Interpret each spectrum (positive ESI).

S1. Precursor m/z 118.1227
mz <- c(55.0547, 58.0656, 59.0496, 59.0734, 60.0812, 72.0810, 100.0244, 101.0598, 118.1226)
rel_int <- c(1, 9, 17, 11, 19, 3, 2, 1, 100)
label <- c("C4H7+ (C2H9NO lost)", "C3H8N+ (C3H8O lost)", "C3H7O+ (C3H9N lost)", NA, "C3H10N+ (C3H6O lost)", "C4H10N+ (C2H6O lost)", NA, NA, "C6H16NO+ (precursor)")
Annotation?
The ion is C6H16NO+. Confidence 1.00. Retention time: 0.3 min.

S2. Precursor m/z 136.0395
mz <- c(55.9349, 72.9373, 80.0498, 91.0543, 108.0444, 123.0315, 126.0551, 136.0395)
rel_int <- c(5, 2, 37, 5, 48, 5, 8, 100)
label <- c(NA, NA, "C5H6N+ (C2O2 lost)", NA, "C6H6NO+ (CO lost)", "C6H5NO2+•", NA, "C7H6NO2+ (precursor)")
Annotation?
Best structure, with high confidence: 5-Aminosalicylic acid, Nc1ccc(O)c(C(=O)O)c1 (C7H7NO3, [M+H-H2O]+). Confidence 0.99. Retention time: 0.7 min.
Structure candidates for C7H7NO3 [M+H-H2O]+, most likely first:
- 5-Aminosalicylic acid, Nc1ccc(O)c(C(=O)O)c1 (0.99)
- something else (0.01)

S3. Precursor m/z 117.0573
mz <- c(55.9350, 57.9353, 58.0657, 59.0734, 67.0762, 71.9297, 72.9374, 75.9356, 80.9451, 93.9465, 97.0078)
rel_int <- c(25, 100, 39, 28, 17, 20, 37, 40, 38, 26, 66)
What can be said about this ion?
Unassigned. Retention time: 0.9 min.

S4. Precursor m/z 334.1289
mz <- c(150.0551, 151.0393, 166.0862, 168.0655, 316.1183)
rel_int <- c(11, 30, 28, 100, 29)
label <- c("C8H8NO2+", "C8H7O3+", "C9H12NO2+", "C8H10NO3+", "C17H18NO5+ (H2O lost)")
Which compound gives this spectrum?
The ion is C17H20NO6+. Confidence 0.99. Retention time: 2.3 min.

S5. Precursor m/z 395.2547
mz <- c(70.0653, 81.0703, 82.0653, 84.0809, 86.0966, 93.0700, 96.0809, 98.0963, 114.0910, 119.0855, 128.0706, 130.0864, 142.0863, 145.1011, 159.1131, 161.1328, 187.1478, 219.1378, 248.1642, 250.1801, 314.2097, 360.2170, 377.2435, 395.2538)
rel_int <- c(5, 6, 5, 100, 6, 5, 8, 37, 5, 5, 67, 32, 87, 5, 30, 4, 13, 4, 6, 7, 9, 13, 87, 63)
label <- c("C4H8N+", "C6H9+", "C5H8N+", "C5H10N+", "C5H12N+", "C7H9+", "C6H10N+", "C6H12N+", "C6H12NO+", "C9H11+", "C6H10NO2+", "C6H12NO2+", "C7H12NO2+", "C11H13+", "C7H15N2O2+", "C12H17+", "C14H19+", "C14H19O2+", "C15H22NO2+", "C15H24NO2+", NA, "C21H30NO4+ (H2O + NH3 lost)", "C21H33N2O4+ (H2O lost)", "C21H35N2O5+ (precursor)")
Identity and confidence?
Likely formula C21H34N2O5 ([M+H]+, ion C21H35N2O5+). Confidence 0.92. Retention time: 3.0 min.
Structure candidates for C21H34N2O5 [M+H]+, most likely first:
- CC1CCC=C2CC3OC(=O)C(CNCCCCC(N)C(=O)O)C3C(O)C21C (in silico) (0.08)
- CC12CCCC3(CO3)C1CC1C(C2)OC(=O)C1CNCCCCC(N)C(=O)O (in silico) (0.04)
- something else (0.88)

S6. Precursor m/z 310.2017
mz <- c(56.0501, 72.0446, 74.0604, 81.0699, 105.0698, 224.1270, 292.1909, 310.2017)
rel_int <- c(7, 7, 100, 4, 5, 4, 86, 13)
label <- c("C3H6N+", "C3H6NO+", "C3H8NO+", "C6H9+", "C8H9+", NA, "C17H26NO3+ (H2O lost)", "C17H28NO4+ (precursor)")
Best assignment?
Likely formula C17H27NO4 ([M+H]+, ion C17H28NO4+). Confidence 0.96. Retention time: 3.3 min.
Structure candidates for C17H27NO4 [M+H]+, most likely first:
- CC1=CCCC2(C)OC2C2OC(=O)C(CNCCO)C2CC1 (0.05)
- CC1CCC=C2CC3OC(=O)C(CNCCO)C3C(O)C21C (in silico) (0.05)
- CC12CCCC3(CO3)C1CC1C(C2)OC(=O)C1CNCCO (in silico) (0.04)
- C=C1CCCC2(C)CC3OC(=O)C(O)(CNCCO)C3CC12 (in silico) (0.04)
- CC1CCCC2(C)CC3OC(=O)C(CNCCO)C3C3OC132 (in silico) (0.04)
- something else (0.78)

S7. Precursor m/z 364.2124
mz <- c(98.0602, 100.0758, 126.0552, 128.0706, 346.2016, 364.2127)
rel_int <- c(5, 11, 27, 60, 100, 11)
label <- c("C5H8NO+", "C5H10NO+", "C6H8NO2+", "C6H10NO2+", "C20H28NO4+ (H2O lost)", "C20H30NO5+ (precursor)")
Identity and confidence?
Likely formula C20H29NO5 ([M+H]+, ion C20H30NO5+). Confidence 0.96. Retention time: 3.4 min.
Structure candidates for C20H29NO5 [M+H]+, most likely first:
- C=C1CCC(O)C2(C)CCC3C(CN4CCCC4C(=O)O)C(=O)OC3C12 (0.14)
- CC1=C2C3OC(=O)C(CN4CCCC4C(=O)O)C3(O)CCC2(C)CCC1 (0.05)
- CC1=CC(O)C2C(CC(C)=CCC1)OC(=O)C2CN1CCCC1C(=O)O (in silico) (0.05)
- something else (0.76)

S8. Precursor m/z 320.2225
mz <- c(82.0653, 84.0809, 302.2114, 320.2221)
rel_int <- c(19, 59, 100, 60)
label <- c("C5H8N+", "C5H10N+", "C19H28NO2+ (H2O lost)", "C19H30NO3+ (precursor)")
What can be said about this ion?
Likely formula C19H29NO3 ([M+H]+, ion C19H30NO3+). Confidence 0.93. Retention time: 3.5 min.
Structure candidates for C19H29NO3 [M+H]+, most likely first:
- Dihydrotetrabenazine, COc1cc2c(cc1OC)C1CC(O)C(CC(C)C)CN1CC2 (0.32)
- CC1CCC=C2CC3OC(=O)C(CN4CCCC4)C3C(O)C21C (0.13)
- CC1=C2CCC(C)(O)C2C2OC(=O)C(CN3CCCC3)C2CC1 (0.09)
- CC12CCCC3(CO3)C1CC1C(C2)OC(=O)C1CN1CCCC1 (0.07)
- something else (0.39)

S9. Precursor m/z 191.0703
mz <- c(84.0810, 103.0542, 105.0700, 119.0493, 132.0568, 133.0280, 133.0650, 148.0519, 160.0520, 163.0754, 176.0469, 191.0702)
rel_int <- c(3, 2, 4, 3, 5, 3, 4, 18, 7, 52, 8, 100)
label <- c(NA, "C8H7+ (C3H4O3 lost)", "C8H9+ (C3H2O3 lost)", "C8H7O+ (C3H4O2 lost)", NA, "C8H5O2+ (C3H6O lost)", "C9H9O+ (C2H2O2 lost)", "C9H8O2+•", "C10H8O2+•", "C10H11O2+ (CO lost)", "C10H8O3+•", "C11H11O3+ (precursor)")
What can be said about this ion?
[M+H-H2O]+ of 3,4-Dimethoxycinnamic acid (C11H12O4); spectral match. COc1ccc(C=CC(=O)O)cc1OC No standard was run, so an isomer is possible. Retention time: 3.6 min.

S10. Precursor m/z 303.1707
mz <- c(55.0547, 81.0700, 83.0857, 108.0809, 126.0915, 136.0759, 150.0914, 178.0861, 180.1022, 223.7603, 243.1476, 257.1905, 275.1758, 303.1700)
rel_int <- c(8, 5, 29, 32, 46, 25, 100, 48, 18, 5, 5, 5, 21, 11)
label <- c("C4H7+", "C6H9+", "C6H11+", "C7H10N+", "C7H12NO+", "C8H10NO+", "C9H12NO+", "C10H12NO2+", "C10H14NO2+", NA, NA, NA, "C16H23N2O2+ (CO lost)", "C17H23N2O3+ (precursor)")
Which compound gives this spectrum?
The ion is C17H23N2O3+. Confidence 0.99. Retention time: 3.7 min.

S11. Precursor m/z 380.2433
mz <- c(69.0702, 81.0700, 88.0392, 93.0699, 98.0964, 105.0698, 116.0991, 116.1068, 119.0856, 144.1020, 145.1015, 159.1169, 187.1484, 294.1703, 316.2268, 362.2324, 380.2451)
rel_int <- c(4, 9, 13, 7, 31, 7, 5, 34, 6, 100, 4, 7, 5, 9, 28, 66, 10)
label <- c("C5H9+", "C6H9+", "C3H6NO2+", "C7H9+", "C6H12N+", "C8H9+", NA, "C6H14NO+", "C9H11+", "C7H14NO2+", "C11H13+", "C12H15+", "C14H19+", "C16H24NO4+ (C5H10O lost)", "C20H30NO2+ (CH2O2 + H2O lost)", "C21H32NO4+ (H2O lost)", "C21H34NO5+ (precursor)")
Identity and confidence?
The ion is C21H34NO5+. Confidence 1.00. Retention time: 3.8 min.

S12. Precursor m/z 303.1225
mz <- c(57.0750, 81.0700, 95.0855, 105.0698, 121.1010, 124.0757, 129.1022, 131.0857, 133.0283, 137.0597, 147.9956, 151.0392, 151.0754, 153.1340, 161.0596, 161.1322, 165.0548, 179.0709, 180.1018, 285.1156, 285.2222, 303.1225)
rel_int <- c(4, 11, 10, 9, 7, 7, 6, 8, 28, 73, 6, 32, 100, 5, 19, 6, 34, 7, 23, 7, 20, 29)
label <- c(NA, "C6H9+", "C7H11+", "C8H9+", NA, NA, NA, "C10H11+", "C8H5O2+", "C8H9O2+", NA, "C8H7O3+", "C9H11O2+", NA, "C10H9O2+", NA, "C9H9O3+", "C10H11O3+", NA, NA, NA, "C17H19O5+ (precursor)")
What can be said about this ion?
The ion is C17H19O5+. Confidence 0.98. Retention time: 3.9 min.

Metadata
Source given for the study: environmental samples
Instrument: Q Exactive
Study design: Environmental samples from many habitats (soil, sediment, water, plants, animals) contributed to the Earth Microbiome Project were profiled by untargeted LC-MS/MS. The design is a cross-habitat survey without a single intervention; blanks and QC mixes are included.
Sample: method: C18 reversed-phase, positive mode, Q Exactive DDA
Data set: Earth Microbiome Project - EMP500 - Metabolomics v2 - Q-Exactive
